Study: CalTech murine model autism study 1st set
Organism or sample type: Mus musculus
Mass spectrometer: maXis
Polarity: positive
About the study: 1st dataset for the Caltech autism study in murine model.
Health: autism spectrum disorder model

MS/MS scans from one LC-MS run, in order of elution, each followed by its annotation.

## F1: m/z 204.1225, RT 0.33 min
85.0277 (21, C4H5O2+), 86.0311 (1), 113.0197 (6), 144.1017 (3, C7H14NO2+ (C2H4O2 lost)), 145.0486 (9, C6H9O4+ (C3H9N lost)), 204.1223 (100, precursor)
Annotation: The ion is C9H18NO4+.

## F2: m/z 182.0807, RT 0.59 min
97.9673 (3), 113.9656 (13), 115.9785 (3), 119.0491 (14, C8H7O+ (CH5NO2 lost)), 123.0427 (20, C7H7O2+ (C2H5NO lost)), 128.0222 (3), 131.9763 (8), 136.0450 (3), 136.0741 (100, C8H10NO+ tyrosine immonium), 137.0647 (3), 137.0777 (4), 141.9558 (9), 147.0430 (17, C9H7O2+ (H2O + NH3 lost)), 156.9765 (3), 159.9693 (24), 165.0550 (73, C9H9O3+ (NH3 lost)), 166.0598 (3), 182.0808 (100, precursor)
Annotation: Tyrosine, NC(Cc1ccc(O)cc1)C(=O)O; C9H11NO3, [M+H]+. No standard was run. Class: Carboxylic acids and derivatives.
Possible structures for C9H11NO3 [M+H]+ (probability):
Tyrosine, NC(Cc1ccc(O)cc1)C(=O)O (0.91)
something else (0.09)

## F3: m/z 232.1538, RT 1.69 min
85.0279 (14, C4H5O2+), 86.0285 (1), 86.0930 (1), 126.0909 (1), 144.1007 (2, C7H14NO2+ (C4H8O2 lost)), 173.0792 (11, C8H13O4+ (C3H9N lost)), 174.0826 (1), 189.1190 (1), 190.1770 (1), 192.0206 (1), 232.1536 (100, precursor)
Annotation: CAR 4:0, C11H21NO4, [M+H]+ (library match). The spectrum gives chain length, not branching or attachment site. Belongs to acylcarnitine.

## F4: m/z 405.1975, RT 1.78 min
86.0958 (8, C5H12N+), 128.1063 (3), 145.0585 (3), 146.0592 (7, C9H8NO+), 159.0788 (3), 173.1275 (100, C8H17N2O2+), 174.1327 (10), 187.0705 (7, C7H11N2O4+), 188.0699 (24, C11H10NO2+), 201.1227 (58, C9H17N2O3+), 202.1252 (9), 205.0821 (64, C7H13N2O5+), 229.1146 (3), 316.1509 (31), 317.1557 (4), 318.1613 (5), 387.1824 (4), 405.1974 (50, precursor)
Annotation: Ion C16H29N4O8+, likely [M+H]+ of C16H28N4O8; structure open. Class: Polypeptides.
Possible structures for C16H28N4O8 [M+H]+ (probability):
CC(C)CC(NC(=O)C(N)CO)C(=O)NC(CC(=O)O)C(=O)NC(C)C(=O)O (in silico) (0.17)
something else (0.83)

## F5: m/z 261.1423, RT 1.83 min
84.0437 (26, C4H6NO+), 86.0963 (61, C5H12N+), 130.0502 (20, C5H8NO3+), 132.0805 (5), 132.1023 (100, C6H14NO2+), 146.0589 (5), 163.0231 (8), 170.9460 (8), 183.0681 (5), 188.0614 (6), 192.0301 (6), 198.1213 (5), 215.1034 (5), 225.1082 (5), 241.0604 (5), 243.1360 (5), 244.1170 (7, C11H18NO5+ (NH3 lost)), 259.1027 (5)
Annotation: C11H20N2O5, [M+H]+: gamma-Glutamylleucine or an isomer (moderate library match). CC(C)CC(NC(=O)CCC(N)C(=O)O)C(=O)O. (Organic acids and derivatives / Carboxylic acids and derivatives)

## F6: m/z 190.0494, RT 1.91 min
107.0570 (7), 119.1171 (5), 125.0596 (9), 138.9857 (5), 141.9969 (5), 144.0438 (21, C9H6NO+ (CH2O2 lost)), 144.9828 (6), 154.0316 (3), 159.0591 (8), 162.0533 (45, C9H8NO2+ (CO lost)), 162.0885 (6), 167.9782 (3), 179.1171 (7), 190.0489 (100, precursor)
Annotation: Ion C10H8NO3+, likely [M+H]+ of C10H7NO3; structure open.
Possible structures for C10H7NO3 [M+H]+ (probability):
8-hydroxy-2-quinolinecarboxylic acid, O=C(O)c1ccc2cccc(O)c2n1 (0.07)
Kynurenic acid, O=C(O)c1cc(=O)c2ccccc2[nH]1 (0.03)
something else (0.90)

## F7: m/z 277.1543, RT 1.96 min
84.0467 (6), 102.0577 (4), 102.9436 (3), 110.0696 (3), 115.0529 (3), 117.0551 (3), 130.0606 (4), 130.0862 (15, C6H12NO2+), 142.0634 (3), 148.0768 (6), 149.0830 (3), 159.9534 (3), 160.0747 (100, C10H10NO+), 161.0788 (20), 232.9859 (3), 234.9482 (3), 243.1441 (3), 277.1551 (35, precursor)
Annotation: Ion C15H21N2O3+, likely [M+H]+ of C15H20N2O3; structure open. Class: Indoles and derivatives.

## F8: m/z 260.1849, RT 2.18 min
84.9612 (3), 85.0277 (30, C4H5O2+), 86.0300 (3), 99.0819 (4), 124.0420 (3), 130.9996 (3), 149.0113 (5), 153.9755 (3), 166.9790 (6), 167.0058 (3), 184.9904 (3), 201.1119 (14, C10H17O4+ (C3H9N lost)), 202.1162 (4), 223.0404 (5), 233.1376 (2), 243.0952 (3), 256.2078 (3), 260.1852 (100, precursor)
Annotation: The ion is C13H26NO4+. Class: Fatty Acyls.

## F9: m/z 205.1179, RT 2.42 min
116.0697 (22, C5H10NO2+ (C3H7NO2 lost)), 117.0739 (4), 127.0844 (7), 128.0699 (35, C6H10NO2+ (C2H7NO2 lost)), 142.0860 (22, C7H12NO2+ (CH5NO2 lost)), 143.0894 (2), 144.0887 (6), 150.0706 (3), 151.0860 (2, C8H11N2O+ (3 H2O lost)), 161.9760 (3), 180.0713 (2), 183.0210 (2), 187.1056 (10, C8H15N2O3+ (H2O lost)), 188.0901 (33, C8H14NO4+ (NH3 lost)), 188.1931 (3), 189.0924 (2), 192.1207 (3), 205.1175 (100, precursor)
Annotation: Ion C8H17N2O4+, likely [M+H]+ of C8H16N2O4; structure open. Class: Carboxylic acids and derivatives.
Possible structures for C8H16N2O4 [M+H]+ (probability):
5-amino-2-(2-carboxyethylamino)pentanoic acid, NCCCC(NCCC(=O)O)C(=O)O (0.43)
2-amino-5-(2-carboxyethylamino)pentanoic acid, NC(CCCNCCC(=O)O)C(=O)O (0.09)
NCCCNC(CCC(=O)O)C(=O)O (0.07)
Octopinic acid, CC(NC(CCCN)C(=O)O)C(=O)O (0.03)
something else (0.38)

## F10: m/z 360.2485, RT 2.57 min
113.0697 (9, C5H9N2O+), 125.0709 (4, C6H9N2O+), 127.0834 (5), 128.0714 (9), 171.0761 (55, C7H11N2O3+), 172.0800 (3), 185.0909 (23, C8H13N2O3+), 189.0984 (5), 202.1756 (3), 205.0589 (3), 213.0868 (19), 231.0961 (45, C9H15N2O5+), 248.1247 (5, C9H18N3O5+), 297.2116 (5), 297.2394 (5), 343.2213 (54, C17H31N2O5+ (NH3 lost)), 344.2230 (10), 360.2485 (100, precursor)
Annotation: Ion C17H34N3O5+, likely [M+H]+ of C17H33N3O5; structure open. Class: Carboxylic acids and derivatives.

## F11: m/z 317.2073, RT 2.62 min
116.0698 (9, C5H10NO2+), 140.0701 (2), 144.0650 (100, C6H10NO3+), 145.0680 (8), 146.0436 (5, C5H8NO4+), 158.0808 (16, C7H12NO3+), 159.0789 (3), 204.0857 (36, C8H14NO5+), 205.0864 (6), 270.2071 (7), 271.2052 (2), 317.2116 (27)
Annotation: Formula only (level 4): C15H28N2O5, [M+H]+.

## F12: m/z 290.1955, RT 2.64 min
90.0550 (1), 114.0553 (1), 118.0492 (30, C4H8NO3+), 118.0829 (1), 132.0650 (15, C5H10NO3+), 142.0510 (1), 160.0590 (4, C6H10NO4+), 178.0701 (40, C6H12NO5+), 179.0715 (4), 244.1914 (3, C13H26NO3+ (CH2O2 lost)), 290.1955 (100, precursor)
Annotation: Ion C14H28NO5+, likely [M+H]+ of C14H27NO5; structure open. Class: Carboxylic acids and derivatives.

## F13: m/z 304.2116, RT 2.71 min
86.0592 (4, C4H8NO+), 88.0386 (1), 104.0694 (1), 114.0541 (2, C5H8NO2+), 128.0700 (1, C6H10NO2+), 130.0860 (3, C6H12NO2+), 132.0650 (18, C5H10NO3+), 133.0673 (1), 146.0803 (10, C6H12NO3+), 156.0648 (2, C7H10NO3+), 174.0759 (6, C7H12NO4+), 175.0798 (1), 190.1077 (2, C8H16NO4+), 192.0863 (23, C7H14NO5+), 193.0889 (2), 258.2047 (4, C14H28NO3+ (CH2O2 lost)), 302.2317 (8), 304.2114 (100, precursor)
Annotation: Ion C15H30NO5+, likely [M+H]+ of C15H29NO5; structure open. Class: Carboxylic acids and derivatives.

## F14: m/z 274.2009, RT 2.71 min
98.0594 (3, C5H8NO+), 102.0546 (20, C4H8NO2+), 103.0582 (2), 116.0701 (23, C5H10NO2+), 117.0729 (2), 144.0642 (2), 162.0755 (56, C6H12NO4+), 163.0736 (3), 181.0491 (2), 228.1980 (6), 274.2011 (100, precursor)
Annotation: Ion C14H28NO4+, likely [M+H]+ of C14H27NO4; structure open. Class: Carboxylic acids and derivatives.

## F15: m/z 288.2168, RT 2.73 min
112.0761 (6, C6H10NO+), 116.0710 (13, C5H10NO2+), 130.0868 (29, C6H12NO2+), 131.1004 (5), 132.0727 (4), 137.0153 (3), 171.0092 (7), 176.0897 (40, C7H14NO4+), 178.0535 (4), 204.0546 (5), 223.1178 (3), 227.2038 (9), 242.2148 (5), 254.1385 (4), 257.1827 (3), 258.1199 (4), 272.0280 (4), 288.2167 (100, precursor)
Annotation: The ion is C15H30NO4+. Class: Carboxylic acids and derivatives.

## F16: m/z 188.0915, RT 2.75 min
101.9986 (3), 111.0447 (4, C6H7O2+ (C2H7NO2 lost)), 116.0033 (4), 118.0766 (4), 118.9413 (4), 128.0697 (35, C6H10NO2+ (C2H4O2 lost)), 129.0746 (3), 142.0857 (29, C7H12NO2+ (CH2O2 lost)), 145.9296 (3), 159.2007 (3), 162.0102 (3), 163.1089 (8), 164.0622 (3), 164.1106 (7), 168.9784 (4), 178.0574 (4), 182.1286 (4), 188.0921 (100, precursor)
Annotation: Ion C8H14NO4+, likely [M+H]+ of C8H13NO4; structure open.

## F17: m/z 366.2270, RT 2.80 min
119.0485 (2, C8H7O+), 121.0639 (3, C8H9O+), 123.0438 (4, C7H7O2+), 146.0599 (3, C9H8NO+), 147.0435 (3, C9H7O2+), 148.0753 (49, C9H10NO+), 149.0802 (6), 165.0542 (17, C9H9O3+), 190.0869 (6), 194.0811 (29, C10H12NO3+), 195.0845 (3), 208.0971 (45, C11H14NO3+), 209.0985 (3), 254.1021 (29, C12H16NO5+), 255.1050 (7), 320.2210 (8, C19H30NO3+ (CH2O2 lost)), 321.2229 (2), 366.2273 (100, precursor)
Annotation: Ion C20H32NO5+, likely [M+H]+ of C20H31NO5; structure open. Class: Carboxylic acids and derivatives.

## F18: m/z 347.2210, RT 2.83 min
121.0639 (13, C8H9O+), 123.0784 (5), 133.0970 (3), 135.0789 (3, C9H11O+), 135.1161 (3), 145.0990 (4), 147.0787 (4, C10H11O+), 147.1154 (3, C11H15+), 157.1010 (3, C12H13+), 159.1186 (3), 161.1320 (3), 175.1096 (3, C12H15O+), 185.1296 (3), 225.1668 (3), 293.1872 (5, C21H25O+ (3 H2O lost)), 311.1985 (7, C21H27O2+ (2 H2O lost)), 329.2109 (17, C21H29O3+ (H2O lost)), 347.2209 (100, precursor)
Annotation: Tentative: Corticosterone (C21H30O4, [M+H]+), CC12CCC(=O)C=C1CCC1C2C(O)CC2(C)C(C(=O)CO)CCC12, or a close isomer. Compound class: Lipids and lipid-like molecules / Steroids and steroid derivatives.

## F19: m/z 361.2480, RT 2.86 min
84.0430 (3), 102.0540 (11, C4H8NO2+), 132.0812 (2), 148.0775 (5), 160.0753 (100, C10H10NO+), 161.0790 (12), 214.1812 (9), 361.2490 (50, precursor)
Annotation: Ion C21H33N2O3+, likely [M+H]+ of C21H32N2O3; structure open. Class: Indoles and derivatives.
Possible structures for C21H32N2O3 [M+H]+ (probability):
CCCCCCCCOC(=O)CCNCCc1c[nH]c2ccc(O)cc12 (in silico) (0.09)
CCCCC(CC)COC(=O)CCNCCc1c[nH]c2ccc(O)cc12 (in silico) (0.08)
something else (0.83)

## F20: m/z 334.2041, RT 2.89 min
88.0379 (11, C3H6NO2+), 114.0520 (2), 115.0614 (1), 121.0655 (3), 128.0690 (10, C6H10NO2+), 131.0855 (1, C10H11+), 133.0305 (12, C5H9O2S+), 135.0787 (2, C9H11O+), 157.0997 (2, C12H13+), 162.0575 (17, C6H12NO2S+), 176.0732 (29, C7H14NO2S+), 222.0788 (31, C8H16NO4S+), 223.0789 (4), 240.1882 (3), 288.2004 (9), 297.1807 (2), 332.1064 (3), 334.2045 (100, precursor)
Annotation: Ion C16H32NO4S+, likely [M+H]+ of C16H31NO4S; structure open. Class: Carboxylic acids and derivatives.
